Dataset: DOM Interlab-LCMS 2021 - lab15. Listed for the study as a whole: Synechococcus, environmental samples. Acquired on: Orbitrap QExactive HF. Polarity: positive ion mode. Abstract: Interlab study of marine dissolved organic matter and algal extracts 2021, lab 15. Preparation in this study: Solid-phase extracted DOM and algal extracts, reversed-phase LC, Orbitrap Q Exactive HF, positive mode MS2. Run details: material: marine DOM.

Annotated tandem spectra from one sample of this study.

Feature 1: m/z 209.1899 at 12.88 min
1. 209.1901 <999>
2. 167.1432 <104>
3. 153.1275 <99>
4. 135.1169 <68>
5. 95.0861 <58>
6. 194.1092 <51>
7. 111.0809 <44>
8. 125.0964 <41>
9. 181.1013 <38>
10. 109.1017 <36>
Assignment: Ion formula C14H25O+; adduct and structure open.
Annotated peaks: m/z 209.1901 precursor; m/z 167.1432 C11H19O+ loss of C3H6; m/z 153.1275 C10H17O+ loss of C4H8; m/z 135.1169 C10H15+ loss of C4H10O; m/z 125.0964 C8H13O+ loss of C6H12; m/z 111.0809 C7H11O+ loss of C7H14; m/z 109.1017 C8H13+; m/z 95.0861 C7H11+

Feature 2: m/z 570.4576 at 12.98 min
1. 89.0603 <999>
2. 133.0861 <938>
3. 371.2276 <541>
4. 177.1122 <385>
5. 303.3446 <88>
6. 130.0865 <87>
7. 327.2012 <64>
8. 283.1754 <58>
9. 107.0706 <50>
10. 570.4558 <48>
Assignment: Ion C29H64NO9+, likely [M+NH4]+ of C29H60O9; structure open.
Annotated peaks: m/z 570.4558 precursor; m/z 371.2276 C16H35O9+; m/z 327.2012 C14H31O8+; m/z 283.1754 C12H27O7+; m/z 177.1122 C8H17O4+; m/z 133.0861 C6H13O3+; m/z 107.0706 C4H11O3+; m/z 89.0603 C4H9O2+
Chance of each structure for C29H60O9 [M+NH4]+: 26% CCCCCCCCCCCC(C)OCCOCCOCCOCCOCCOCCOCCOCCO; 14% CCCCCCCCCCCCCOCCOCCOCCOCCOCCOCCOCCOCCO; 4% CCCCCCCCCCC(CC)OCCOCCOCCOCCOCCOCCOCCOCCO (in silico); 3% CCCCCCC(CCCCCC)OCCOCCOCCOCCOCCOCCOCCOCCO (in silico); 53% something else

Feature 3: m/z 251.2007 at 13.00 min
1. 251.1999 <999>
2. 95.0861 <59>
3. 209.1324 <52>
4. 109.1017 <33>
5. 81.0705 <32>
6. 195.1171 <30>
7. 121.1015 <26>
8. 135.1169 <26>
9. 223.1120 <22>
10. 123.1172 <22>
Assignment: Ion formula C16H27O2+; adduct and structure open.
Annotated peaks: m/z 251.1999 precursor; m/z 135.1169 C10H15+; m/z 123.1172 C9H15+; m/z 121.1015 C9H13+; m/z 109.1017 C8H13+; m/z 95.0861 C7H11+; m/z 81.0705 C6H9+

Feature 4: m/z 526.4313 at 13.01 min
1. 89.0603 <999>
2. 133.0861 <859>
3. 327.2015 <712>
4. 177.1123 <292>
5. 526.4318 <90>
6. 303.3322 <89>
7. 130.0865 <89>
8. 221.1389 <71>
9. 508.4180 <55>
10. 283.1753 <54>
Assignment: Ion C27H60NO8+, likely [M+NH4]+ of C27H56O8; structure open.
Annotated peaks: m/z 526.4318 precursor; m/z 327.2015 C14H31O8+; m/z 283.1753 C12H27O7+
Chance of each structure for C27H56O8 [M+NH4]+: 19% CCCCCCCCCCCCCOCCOCCOCCOCCOCCOCCOCCO; 10% CCCCCCCCCCCC(C)OCCOCCOCCOCCOCCOCCOCCO (in silico); 71% something else

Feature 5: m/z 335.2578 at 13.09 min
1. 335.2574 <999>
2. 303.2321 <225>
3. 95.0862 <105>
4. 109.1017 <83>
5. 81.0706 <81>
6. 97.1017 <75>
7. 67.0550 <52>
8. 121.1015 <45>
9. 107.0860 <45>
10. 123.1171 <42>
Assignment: Ion formula C21H35O3+; adduct and structure open.
Annotated peaks: m/z 335.2574 precursor; m/z 303.2321 C20H31O2+ loss of CH4O; m/z 123.1171 C9H15+; m/z 121.1015 C9H13+; m/z 109.1017 C8H13+; m/z 107.0860 C8H11+; m/z 97.1017 C7H13+; m/z 95.0862 C7H11+; m/z 81.0706 C6H9+; m/z 67.0550 C5H7+

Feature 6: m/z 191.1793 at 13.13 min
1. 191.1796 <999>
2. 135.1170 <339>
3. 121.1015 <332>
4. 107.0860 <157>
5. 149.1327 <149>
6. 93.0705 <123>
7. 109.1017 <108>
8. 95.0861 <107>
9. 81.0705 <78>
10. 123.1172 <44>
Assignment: Ion formula C14H23+; adduct and structure open.
Annotated peaks: m/z 191.1796 precursor; m/z 149.1327 C11H17+ loss of C3H6; m/z 135.1170 C10H15+ loss of C4H8; m/z 123.1172 C9H15+ loss of C5H8; m/z 121.1015 C9H13+ loss of C5H10; m/z 109.1017 C8H13+ loss of C6H10; m/z 107.0860 C8H11+ loss of C6H12; m/z 95.0861 C7H11+ loss of C7H12; m/z 93.0705 C7H9+ loss of C7H14; m/z 81.0705 C6H9+

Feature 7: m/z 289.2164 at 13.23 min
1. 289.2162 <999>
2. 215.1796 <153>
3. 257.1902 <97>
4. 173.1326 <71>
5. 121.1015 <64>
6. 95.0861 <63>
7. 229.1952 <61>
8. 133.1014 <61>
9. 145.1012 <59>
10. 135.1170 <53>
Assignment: Ion formula C19H29O2+; adduct and structure open.
Annotated peaks: m/z 289.2162 precursor; m/z 257.1902 C18H25O+ loss of CH4O; m/z 229.1952 C17H25+ loss of C2H4O2; m/z 215.1796 C16H23+ loss of C3H6O2; m/z 173.1326 C13H17+; m/z 145.1012 C11H13+; m/z 135.1170 C10H15+; m/z 133.1014 C10H13+; m/z 121.1015 C9H13+; m/z 95.0861 C7H11+

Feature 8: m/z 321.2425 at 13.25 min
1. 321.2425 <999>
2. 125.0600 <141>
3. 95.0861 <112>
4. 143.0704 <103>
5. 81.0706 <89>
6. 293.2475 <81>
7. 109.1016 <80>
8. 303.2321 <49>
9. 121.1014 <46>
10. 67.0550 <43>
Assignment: Ion formula C20H33O3+; adduct and structure open.
Annotated peaks: m/z 321.2425 precursor; m/z 303.2321 C20H31O2+ loss of H2O; m/z 293.2475 C19H33O2+ loss of CO; m/z 143.0704 C7H11O3+; m/z 125.0600 C7H9O2+; m/z 121.1014 C9H13+; m/z 109.1016 C8H13+; m/z 95.0861 C7H11+; m/z 81.0706 C6H9+; m/z 67.0550 C5H7+

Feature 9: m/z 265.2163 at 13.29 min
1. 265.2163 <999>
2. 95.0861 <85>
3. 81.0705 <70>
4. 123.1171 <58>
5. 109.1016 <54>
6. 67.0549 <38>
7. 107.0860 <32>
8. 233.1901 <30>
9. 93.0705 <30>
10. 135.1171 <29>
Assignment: Ion formula C17H29O2+; adduct and structure open.
Annotated peaks: m/z 265.2163 precursor; m/z 233.1901 C16H25O+ loss of CH4O; m/z 135.1171 C10H15+; m/z 123.1171 C9H15+; m/z 109.1016 C8H13+; m/z 107.0860 C8H11+; m/z 95.0861 C7H11+; m/z 93.0705 C7H9+; m/z 81.0705 C6H9+; m/z 67.0549 C5H7+

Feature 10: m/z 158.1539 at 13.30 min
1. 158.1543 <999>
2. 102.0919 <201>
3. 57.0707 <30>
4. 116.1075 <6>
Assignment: Ion C9H20NO+, likely [M+H]+ of C9H19NO; structure open.
Annotated peaks: m/z 158.1543 precursor; m/z 102.0919 C5H12NO+ loss of C4H8; m/z 57.0707 C4H9+

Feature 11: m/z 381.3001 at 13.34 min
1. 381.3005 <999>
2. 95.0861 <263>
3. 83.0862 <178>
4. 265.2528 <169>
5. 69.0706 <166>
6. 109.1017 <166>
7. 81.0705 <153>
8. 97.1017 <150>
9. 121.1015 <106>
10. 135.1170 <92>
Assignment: Ion formula C23H41O4+; adduct and structure open.
Annotated peaks: m/z 381.3005 precursor; m/z 265.2528 C18H33O+; m/z 135.1170 C10H15+; m/z 121.1015 C9H13+; m/z 109.1017 C8H13+; m/z 97.1017 C7H13+; m/z 95.0861 C7H11+; m/z 83.0862 C6H11+; m/z 81.0705 C6H9+; m/z 69.0706 C5H9+

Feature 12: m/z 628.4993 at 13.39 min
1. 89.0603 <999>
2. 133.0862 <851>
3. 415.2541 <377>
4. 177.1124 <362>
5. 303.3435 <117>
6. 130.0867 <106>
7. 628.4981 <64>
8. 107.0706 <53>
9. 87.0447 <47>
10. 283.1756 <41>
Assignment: Ion C32H70NO10+, likely [M+NH4]+ of C32H66O10; structure open.
Annotated peaks: m/z 628.4981 precursor; m/z 415.2541 C18H39O10+; m/z 283.1756 C12H27O7+; m/z 177.1124 C8H17O4+; m/z 133.0862 C6H13O3+; m/z 107.0706 C4H11O3+; m/z 89.0603 C4H9O2+; m/z 87.0447 C4H7O2+
Chance of each structure for C32H66O10 [M+NH4]+: 50% CCCCCCCCCCCCCCOCCOCCOCCOCCOCCOCCOCCOCCOCCO; 50% something else

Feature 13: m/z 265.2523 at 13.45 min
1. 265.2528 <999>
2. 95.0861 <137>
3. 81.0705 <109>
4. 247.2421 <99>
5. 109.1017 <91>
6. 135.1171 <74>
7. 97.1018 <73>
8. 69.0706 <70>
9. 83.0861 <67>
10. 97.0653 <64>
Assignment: Ion formula C18H33O+; adduct and structure open.
Annotated peaks: m/z 265.2528 precursor; m/z 247.2421 C18H31+ loss of H2O; m/z 135.1171 C10H15+; m/z 109.1017 C8H13+; m/z 97.1018 C7H13+; m/z 97.0653 C6H9O+; m/z 95.0861 C7H11+; m/z 83.0861 C6H11+; m/z 81.0705 C6H9+; m/z 69.0706 C5H9+

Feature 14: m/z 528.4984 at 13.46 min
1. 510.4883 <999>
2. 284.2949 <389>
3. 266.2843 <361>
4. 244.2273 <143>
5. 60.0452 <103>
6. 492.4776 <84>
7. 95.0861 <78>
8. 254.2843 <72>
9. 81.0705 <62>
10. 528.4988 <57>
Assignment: Ion formula C32H66NO4+; adduct and structure open.
Annotated peaks: m/z 528.4988 precursor; m/z 510.4883 C32H64NO3+ loss of H2O; m/z 492.4776 C32H62NO2+ loss of 2 H2O; m/z 284.2949 C18H38NO+; m/z 266.2843 C18H36N+; m/z 254.2843 C17H36N+; m/z 244.2273 C14H30NO2+; m/z 95.0861 C7H11+; m/z 81.0705 C6H9+; m/z 60.0452 C2H6NO+

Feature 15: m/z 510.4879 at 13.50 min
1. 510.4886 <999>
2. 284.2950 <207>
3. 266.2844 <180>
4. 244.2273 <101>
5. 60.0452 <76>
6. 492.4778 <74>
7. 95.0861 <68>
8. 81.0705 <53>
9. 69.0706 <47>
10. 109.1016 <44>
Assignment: Ion formula C32H64NO3+; adduct and structure open. Possibly an in-source product of 14.
Annotated peaks: m/z 510.4886 precursor; m/z 492.4778 C32H62NO2+ loss of H2O; m/z 284.2950 C18H38NO+; m/z 266.2844 C18H36N+; m/z 244.2273 C14H30NO2+; m/z 109.1016 C8H13+; m/z 95.0861 C7H11+; m/z 81.0705 C6H9+; m/z 69.0706 C5H9+; m/z 60.0452 C2H6NO+

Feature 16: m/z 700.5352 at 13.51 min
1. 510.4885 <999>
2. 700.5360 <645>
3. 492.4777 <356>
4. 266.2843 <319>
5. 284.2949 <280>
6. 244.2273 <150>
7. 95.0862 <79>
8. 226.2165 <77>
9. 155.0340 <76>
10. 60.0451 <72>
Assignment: Ion formula C39H74NO9+; adduct and structure open. This ion alone may not settle the call.
Annotated peaks: m/z 700.5360 precursor; m/z 510.4885 C32H64NO3+; m/z 492.4777 C32H62NO2+; m/z 284.2949 C18H38NO+; m/z 266.2843 C18H36N+; m/z 244.2273 C14H30NO2+; m/z 226.2165 C14H28NO+; m/z 155.0340 C7H7O4+; m/z 95.0862 C7H11+; m/z 60.0451 C2H6NO+

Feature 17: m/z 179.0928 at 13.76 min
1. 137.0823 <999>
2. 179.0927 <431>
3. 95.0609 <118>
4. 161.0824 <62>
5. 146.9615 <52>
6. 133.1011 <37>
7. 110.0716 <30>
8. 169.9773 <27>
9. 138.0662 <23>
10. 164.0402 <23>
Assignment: Ion formula C8H11N4O+; adduct and structure open.
Annotated peaks: m/z 179.0927 precursor; m/z 161.0824 C8H9N4+ loss of H2O; m/z 137.0823 C6H9N4+ loss of C2H2O; m/z 95.0609 C5H7N2+ loss of C3H4N2O

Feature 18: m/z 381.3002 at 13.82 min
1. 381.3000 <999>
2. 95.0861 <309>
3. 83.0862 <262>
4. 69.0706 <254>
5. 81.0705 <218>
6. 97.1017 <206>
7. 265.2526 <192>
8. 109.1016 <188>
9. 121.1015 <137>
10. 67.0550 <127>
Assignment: Ion formula C23H41O4+; adduct and structure open.
Annotated peaks: m/z 381.3000 precursor; m/z 265.2526 C18H33O+; m/z 121.1015 C9H13+; m/z 109.1016 C8H13+; m/z 97.1017 C7H13+; m/z 95.0861 C7H11+; m/z 83.0862 C6H11+; m/z 81.0705 C6H9+; m/z 69.0706 C5H9+; m/z 67.0550 C5H7+

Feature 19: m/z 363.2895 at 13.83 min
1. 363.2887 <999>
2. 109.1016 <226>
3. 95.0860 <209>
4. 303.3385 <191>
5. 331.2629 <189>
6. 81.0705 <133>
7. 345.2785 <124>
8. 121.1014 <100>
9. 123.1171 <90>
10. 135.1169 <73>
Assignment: Ion formula C23H39O3+; adduct and structure open.
Annotated peaks: m/z 363.2887 precursor; m/z 135.1169 C10H15+; m/z 123.1171 C9H15+; m/z 121.1014 C9H13+; m/z 109.1016 C8H13+; m/z 95.0860 C7H11+; m/z 81.0705 C6H9+

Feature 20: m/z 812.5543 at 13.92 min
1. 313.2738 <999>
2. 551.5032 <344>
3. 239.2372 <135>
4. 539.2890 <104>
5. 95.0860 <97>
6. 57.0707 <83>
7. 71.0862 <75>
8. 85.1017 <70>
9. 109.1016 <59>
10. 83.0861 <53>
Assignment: [M+NH4]+ of SQDG 16:0_16:0, C41H78O12S (rule-based lipid annotation).
Annotated peaks: m/z 551.5032 C35H67O4+; m/z 539.2890 C25H47O10S+; m/z 313.2738 C19H37O3+; m/z 239.2372 C16H31O+; m/z 109.1016 C8H13+; m/z 95.0860 C7H11+; m/z 85.1017 C6H13+; m/z 83.0861 C6H11+; m/z 71.0862 C5H11+; m/z 57.0707 C4H9+

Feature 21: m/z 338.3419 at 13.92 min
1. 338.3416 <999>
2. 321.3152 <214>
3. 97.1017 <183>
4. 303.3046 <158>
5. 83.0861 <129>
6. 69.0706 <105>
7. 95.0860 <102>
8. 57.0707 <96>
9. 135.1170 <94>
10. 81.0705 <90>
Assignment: Ion C22H44NO+, likely [M+H]+ of C22H43NO; structure open.
Annotated peaks: m/z 338.3416 precursor; m/z 321.3152 C22H41O+ loss of NH3; m/z 303.3046 C22H39+ loss of H2O + NH3; m/z 135.1170 C10H15+; m/z 97.1017 C7H13+; m/z 95.0860 C7H11+; m/z 83.0861 C6H11+; m/z 81.0705 C6H9+; m/z 69.0706 C5H9+; m/z 57.0707 C4H9+

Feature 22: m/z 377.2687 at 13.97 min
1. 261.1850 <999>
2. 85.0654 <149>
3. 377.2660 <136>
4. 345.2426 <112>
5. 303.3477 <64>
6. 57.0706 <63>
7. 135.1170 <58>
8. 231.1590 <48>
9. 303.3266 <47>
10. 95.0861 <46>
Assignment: Ion formula C23H37O4+; adduct and structure open.
Annotated peaks: m/z 377.2660 precursor; m/z 345.2426 C22H33O3+ loss of CH4O; m/z 261.1850 C17H25O2+; m/z 231.1590 C12H23O4+; m/z 135.1170 C10H15+; m/z 95.0861 C7H11+; m/z 85.0654 C5H9O+; m/z 57.0706 C4H9+

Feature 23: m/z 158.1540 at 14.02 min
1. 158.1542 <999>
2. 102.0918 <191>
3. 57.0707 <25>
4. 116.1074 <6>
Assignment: Ion C9H20NO+, likely [M+H]+ of C9H19NO; structure open.
Annotated peaks: m/z 158.1542 precursor; m/z 102.0918 C5H12NO+ loss of C4H8; m/z 57.0707 C4H9+

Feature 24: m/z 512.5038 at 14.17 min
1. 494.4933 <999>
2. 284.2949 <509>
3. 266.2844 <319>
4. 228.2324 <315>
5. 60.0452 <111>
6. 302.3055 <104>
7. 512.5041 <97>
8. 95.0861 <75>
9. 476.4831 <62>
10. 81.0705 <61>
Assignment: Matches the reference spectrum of Cer 32:0;O2: C32H65NO3, ion [M+H]+.
Annotated peaks: m/z 512.5041 precursor; m/z 494.4933 C32H64NO2+ loss of H2O; m/z 476.4831 C32H62NO+ loss of 2 H2O; m/z 302.3055 C18H40NO2+; m/z 284.2949 C18H38NO+; m/z 266.2844 C18H36N+; m/z 228.2324 C14H30NO+; m/z 95.0861 C7H11+

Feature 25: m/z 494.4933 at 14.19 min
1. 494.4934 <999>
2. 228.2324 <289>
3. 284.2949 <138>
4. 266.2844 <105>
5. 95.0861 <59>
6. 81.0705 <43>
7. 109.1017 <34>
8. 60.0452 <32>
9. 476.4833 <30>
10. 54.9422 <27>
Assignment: Ion formula C32H64NO2+; adduct and structure open. May be an in-source fragment of 24.
Annotated peaks: m/z 494.4934 precursor; m/z 476.4833 C32H62NO+ loss of H2O; m/z 284.2949 C18H38NO+; m/z 266.2844 C18H36N+; m/z 228.2324 C14H30NO+; m/z 109.1017 C8H13+; m/z 95.0861 C7H11+; m/z 81.0705 C6H9+; m/z 60.0452 C2H6NO+

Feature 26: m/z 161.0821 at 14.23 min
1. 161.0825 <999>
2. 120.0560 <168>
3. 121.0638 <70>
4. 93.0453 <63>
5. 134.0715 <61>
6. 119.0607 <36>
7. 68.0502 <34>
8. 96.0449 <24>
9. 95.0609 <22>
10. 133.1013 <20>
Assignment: Ion formula C8H9N4+; adduct and structure open.
Annotated peaks: m/z 161.0825 precursor; m/z 134.0715 C7H8N3+ loss of HCN; m/z 121.0638 C6H7N3+•; m/z 120.0560 C6H6N3+ loss of C2H3N; m/z 119.0607 C7H7N2+ loss of CH2N2; m/z 95.0609 C5H7N2+ loss of C3H2N2; m/z 93.0453 C5H5N2+ loss of C3H4N2; m/z 68.0502 C4H6N+ loss of C4H3N3

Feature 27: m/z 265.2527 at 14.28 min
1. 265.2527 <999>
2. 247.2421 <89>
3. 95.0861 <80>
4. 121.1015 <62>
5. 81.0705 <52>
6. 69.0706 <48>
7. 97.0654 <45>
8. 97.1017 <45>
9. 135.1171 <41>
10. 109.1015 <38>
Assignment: Ion formula C18H33O+; adduct and structure open.
Annotated peaks: m/z 265.2527 precursor; m/z 247.2421 C18H31+ loss of H2O; m/z 135.1171 C10H15+; m/z 121.1015 C9H13+; m/z 109.1015 C8H13+; m/z 97.1017 C7H13+; m/z 97.0654 C6H9O+; m/z 95.0861 C7H11+; m/z 81.0705 C6H9+; m/z 69.0706 C5H9+

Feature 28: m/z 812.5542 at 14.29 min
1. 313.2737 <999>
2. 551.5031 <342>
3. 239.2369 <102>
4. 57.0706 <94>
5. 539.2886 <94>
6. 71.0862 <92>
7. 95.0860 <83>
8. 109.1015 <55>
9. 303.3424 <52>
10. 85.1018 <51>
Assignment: Lipid: SQDG 16:0_16:0 (C41H78O12S, [M+NH4]+).
Annotated peaks: m/z 539.2886 C25H47O10S+; m/z 313.2737 C19H37O3+; m/z 239.2369 C16H31O+; m/z 109.1015 C8H13+; m/z 95.0860 C7H11+; m/z 85.1018 C6H13+; m/z 71.0862 C5H11+; m/z 57.0706 C4H9+

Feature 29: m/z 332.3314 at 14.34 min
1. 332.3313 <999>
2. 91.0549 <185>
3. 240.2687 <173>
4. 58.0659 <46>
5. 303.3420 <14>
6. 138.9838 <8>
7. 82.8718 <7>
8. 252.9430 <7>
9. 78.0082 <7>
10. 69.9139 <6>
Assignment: [M]+ of C23H42N: Benzyl-dimethyl-tetradecylammonium, CCCCCCCCCCCCCC[N+](C)(C)Cc1ccccc1, or an isomer much like it.
Annotated peaks: m/z 332.3313 precursor; m/z 240.2687 C16H34N+ loss of C7H8; m/z 91.0549 C7H7+; m/z 58.0659 C3H8N+
Chance of each structure for C23H42N [M]+: 95% Benzyl-dimethyl-tetradecylammonium, CCCCCCCCCCCCCC[N+](C)(C)Cc1ccccc1; 5% something else

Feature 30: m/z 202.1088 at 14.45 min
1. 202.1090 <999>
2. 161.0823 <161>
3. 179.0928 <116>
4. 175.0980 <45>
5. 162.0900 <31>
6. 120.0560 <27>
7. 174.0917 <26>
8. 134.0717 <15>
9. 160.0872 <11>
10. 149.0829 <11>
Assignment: Ion formula C10H12N5+; adduct and structure open.
Annotated peaks: m/z 202.1090 precursor; m/z 175.0980 C9H11N4+ loss of HCN; m/z 162.0900 C8H10N4+•; m/z 161.0823 C8H9N4+ loss of C2H3N; m/z 160.0872 C9H10N3+ loss of CH2N2; m/z 149.0829 C7H9N4+ loss of C3H3N; m/z 134.0717 C7H8N3+ loss of C3H4N2; m/z 120.0560 C6H6N3+ loss of C4H6N2
